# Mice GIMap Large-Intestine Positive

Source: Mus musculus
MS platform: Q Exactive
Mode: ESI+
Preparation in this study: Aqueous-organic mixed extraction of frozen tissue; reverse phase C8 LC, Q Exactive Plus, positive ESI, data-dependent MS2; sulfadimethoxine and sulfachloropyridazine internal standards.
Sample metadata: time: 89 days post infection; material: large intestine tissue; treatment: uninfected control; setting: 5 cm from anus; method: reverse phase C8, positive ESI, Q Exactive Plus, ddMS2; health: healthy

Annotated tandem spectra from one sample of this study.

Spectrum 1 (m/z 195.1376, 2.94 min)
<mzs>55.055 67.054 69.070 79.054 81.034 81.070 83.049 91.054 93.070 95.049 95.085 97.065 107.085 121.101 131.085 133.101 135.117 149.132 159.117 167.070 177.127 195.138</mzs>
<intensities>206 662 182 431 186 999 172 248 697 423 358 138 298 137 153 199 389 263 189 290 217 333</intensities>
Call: Level 4: C12H19O2+.

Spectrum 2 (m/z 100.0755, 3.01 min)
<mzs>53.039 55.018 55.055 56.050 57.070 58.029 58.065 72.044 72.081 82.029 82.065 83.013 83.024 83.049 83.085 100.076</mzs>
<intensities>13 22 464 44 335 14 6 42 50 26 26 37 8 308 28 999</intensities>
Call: The ion is C5H10NO+.

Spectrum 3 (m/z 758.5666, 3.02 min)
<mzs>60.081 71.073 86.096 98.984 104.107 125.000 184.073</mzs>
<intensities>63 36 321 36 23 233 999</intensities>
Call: [M+H]+ of PC 34:2, C42H80NO8P (rule-based lipid annotation).

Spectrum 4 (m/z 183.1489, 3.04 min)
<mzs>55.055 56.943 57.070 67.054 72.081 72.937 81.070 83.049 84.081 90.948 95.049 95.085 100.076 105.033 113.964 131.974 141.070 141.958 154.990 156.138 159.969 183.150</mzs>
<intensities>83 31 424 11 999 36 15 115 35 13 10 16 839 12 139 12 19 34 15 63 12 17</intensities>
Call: The ion is C10H19N2O+.

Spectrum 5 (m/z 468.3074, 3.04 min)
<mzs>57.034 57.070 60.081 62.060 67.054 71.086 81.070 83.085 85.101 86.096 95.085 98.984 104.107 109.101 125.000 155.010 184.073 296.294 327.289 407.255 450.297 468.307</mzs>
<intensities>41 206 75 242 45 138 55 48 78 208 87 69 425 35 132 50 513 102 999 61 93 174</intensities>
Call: The ion is C22H47NO7P+.

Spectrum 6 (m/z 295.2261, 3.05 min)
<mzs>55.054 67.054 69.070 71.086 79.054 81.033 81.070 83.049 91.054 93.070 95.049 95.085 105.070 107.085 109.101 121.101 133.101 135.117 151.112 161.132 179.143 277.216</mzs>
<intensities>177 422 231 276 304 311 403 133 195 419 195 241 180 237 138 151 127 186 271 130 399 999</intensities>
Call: The ion is C18H31O3+.

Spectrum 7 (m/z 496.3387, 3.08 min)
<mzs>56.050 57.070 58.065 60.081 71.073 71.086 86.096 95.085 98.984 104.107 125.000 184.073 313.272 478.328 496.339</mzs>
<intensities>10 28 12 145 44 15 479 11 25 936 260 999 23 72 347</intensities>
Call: Fragments are those of a lysophosphatidylcholine. Mass fits LPC 16:0, C24H50NO7P, as [M+H]+.

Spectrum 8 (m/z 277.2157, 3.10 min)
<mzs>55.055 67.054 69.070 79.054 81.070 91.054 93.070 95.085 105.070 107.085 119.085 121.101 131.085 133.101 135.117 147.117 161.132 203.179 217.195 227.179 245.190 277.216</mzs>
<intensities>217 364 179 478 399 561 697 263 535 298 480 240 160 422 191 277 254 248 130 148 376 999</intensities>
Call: The ion is C18H29O2+.

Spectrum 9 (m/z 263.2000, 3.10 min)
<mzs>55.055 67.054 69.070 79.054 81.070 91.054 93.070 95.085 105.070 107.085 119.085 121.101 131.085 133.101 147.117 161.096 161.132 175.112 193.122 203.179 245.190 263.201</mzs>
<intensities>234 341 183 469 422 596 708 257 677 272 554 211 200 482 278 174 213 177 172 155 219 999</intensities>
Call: The ion is C17H27O2+.

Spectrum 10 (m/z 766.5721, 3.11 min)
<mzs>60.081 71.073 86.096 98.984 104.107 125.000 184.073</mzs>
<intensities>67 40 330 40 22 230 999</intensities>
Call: [M+H]+ of PC O-36:5, C44H80NO7P (rule-based lipid annotation).

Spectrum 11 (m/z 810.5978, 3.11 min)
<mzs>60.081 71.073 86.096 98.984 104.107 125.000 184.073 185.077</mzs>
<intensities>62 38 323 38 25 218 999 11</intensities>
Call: Lipid: PC 38:4 (C46H84NO8P, [M+H]+).

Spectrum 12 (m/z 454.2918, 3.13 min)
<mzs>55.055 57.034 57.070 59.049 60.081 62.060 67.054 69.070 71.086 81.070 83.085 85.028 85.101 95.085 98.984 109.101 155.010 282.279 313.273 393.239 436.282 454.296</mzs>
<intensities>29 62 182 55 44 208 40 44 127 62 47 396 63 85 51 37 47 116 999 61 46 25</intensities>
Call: LPE 16:0, C21H44NO7P, [M+H]+; lysophosphatidylethanolamine by its class-specific fragments.

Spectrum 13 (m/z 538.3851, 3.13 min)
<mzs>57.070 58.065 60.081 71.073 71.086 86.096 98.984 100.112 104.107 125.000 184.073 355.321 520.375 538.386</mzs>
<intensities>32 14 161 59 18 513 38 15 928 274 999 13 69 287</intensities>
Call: LPC 19:0, C27H56NO7P, [M+H]+; lysophosphatidylcholine by its class-specific fragments.

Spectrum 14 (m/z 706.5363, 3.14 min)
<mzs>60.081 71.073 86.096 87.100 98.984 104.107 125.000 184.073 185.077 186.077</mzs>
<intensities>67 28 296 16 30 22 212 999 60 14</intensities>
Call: Level 3: PC 30:0 | C38H76NO8P | [M+H]+.

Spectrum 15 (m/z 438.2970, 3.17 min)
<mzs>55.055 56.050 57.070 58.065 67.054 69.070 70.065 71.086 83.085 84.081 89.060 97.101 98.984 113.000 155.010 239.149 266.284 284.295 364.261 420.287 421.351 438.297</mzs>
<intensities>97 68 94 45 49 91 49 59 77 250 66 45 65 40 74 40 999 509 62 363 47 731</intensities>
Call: [M+H]+ of C21H44NO6P. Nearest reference: LPE O-16:1; the fit is partial.

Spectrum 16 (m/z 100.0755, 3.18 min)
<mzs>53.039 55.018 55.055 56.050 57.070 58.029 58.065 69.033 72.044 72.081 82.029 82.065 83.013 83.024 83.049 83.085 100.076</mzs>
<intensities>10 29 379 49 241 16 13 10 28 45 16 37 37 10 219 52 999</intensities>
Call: The ion is C5H10NO+.

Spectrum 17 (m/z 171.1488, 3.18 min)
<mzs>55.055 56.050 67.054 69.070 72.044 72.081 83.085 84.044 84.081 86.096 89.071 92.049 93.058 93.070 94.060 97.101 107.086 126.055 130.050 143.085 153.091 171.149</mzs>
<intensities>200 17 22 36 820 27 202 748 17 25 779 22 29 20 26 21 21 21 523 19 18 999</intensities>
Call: Ion C9H19N2O+, likely [M+H]+ of C9H18N2O; structure open.
Candidates for C9H18N2O [M+H]+, with the chance of each: 3-Cyclohexyl-1,1-dimethylurea, CN(C)C(=O)NC1CCCCC1 0.14; other 0.86

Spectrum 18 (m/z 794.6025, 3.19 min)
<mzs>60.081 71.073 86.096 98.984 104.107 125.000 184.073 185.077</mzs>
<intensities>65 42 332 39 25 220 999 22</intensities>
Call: Level 3: PC O-38:5 | C46H84NO7P | [M+H]+.

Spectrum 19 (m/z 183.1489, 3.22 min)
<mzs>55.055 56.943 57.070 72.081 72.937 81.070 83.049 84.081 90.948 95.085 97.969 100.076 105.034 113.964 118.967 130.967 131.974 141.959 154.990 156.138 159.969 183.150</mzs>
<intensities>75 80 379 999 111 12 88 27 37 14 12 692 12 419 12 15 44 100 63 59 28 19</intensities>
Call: The ion is C10H19N2O+.

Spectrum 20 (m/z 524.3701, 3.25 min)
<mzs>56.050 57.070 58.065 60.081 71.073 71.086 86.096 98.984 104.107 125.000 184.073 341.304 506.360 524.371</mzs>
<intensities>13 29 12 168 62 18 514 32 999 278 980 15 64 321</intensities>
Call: Level 3: LPC 18:0 | C26H54NO7P | [M+H]+.

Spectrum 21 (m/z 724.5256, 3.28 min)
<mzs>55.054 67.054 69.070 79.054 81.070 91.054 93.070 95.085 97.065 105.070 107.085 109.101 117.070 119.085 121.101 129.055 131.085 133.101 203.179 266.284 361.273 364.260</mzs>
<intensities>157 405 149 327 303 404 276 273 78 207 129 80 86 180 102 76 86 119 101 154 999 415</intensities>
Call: The ion is C41H75NO7P+.

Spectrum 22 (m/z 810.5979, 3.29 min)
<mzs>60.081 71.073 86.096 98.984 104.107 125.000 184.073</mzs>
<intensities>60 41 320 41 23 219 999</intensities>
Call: phosphatidylcholine; PC 38:4; C46H84NO8P; [M+H]+.

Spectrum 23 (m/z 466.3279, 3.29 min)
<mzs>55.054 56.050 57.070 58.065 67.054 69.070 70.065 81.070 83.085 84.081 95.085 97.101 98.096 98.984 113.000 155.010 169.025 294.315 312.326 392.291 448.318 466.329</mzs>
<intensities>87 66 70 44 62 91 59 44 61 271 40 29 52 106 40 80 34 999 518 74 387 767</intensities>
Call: Ion C23H49NO6P+, likely [M+H]+ of C23H48NO6P; structure open. Likely class: Glycerophospholipids.

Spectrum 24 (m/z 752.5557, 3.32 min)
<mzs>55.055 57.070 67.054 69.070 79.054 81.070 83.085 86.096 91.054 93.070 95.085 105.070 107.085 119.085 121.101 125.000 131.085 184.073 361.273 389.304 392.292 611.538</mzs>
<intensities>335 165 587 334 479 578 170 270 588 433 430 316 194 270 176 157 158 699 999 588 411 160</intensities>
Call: The ion is C43H79NO7P+.

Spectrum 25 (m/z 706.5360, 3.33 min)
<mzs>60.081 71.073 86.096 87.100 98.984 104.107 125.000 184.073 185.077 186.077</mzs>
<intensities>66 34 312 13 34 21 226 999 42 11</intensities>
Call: PC 30:0, C38H76NO8P, [M+H]+; phosphatidylcholine by its class-specific fragments.
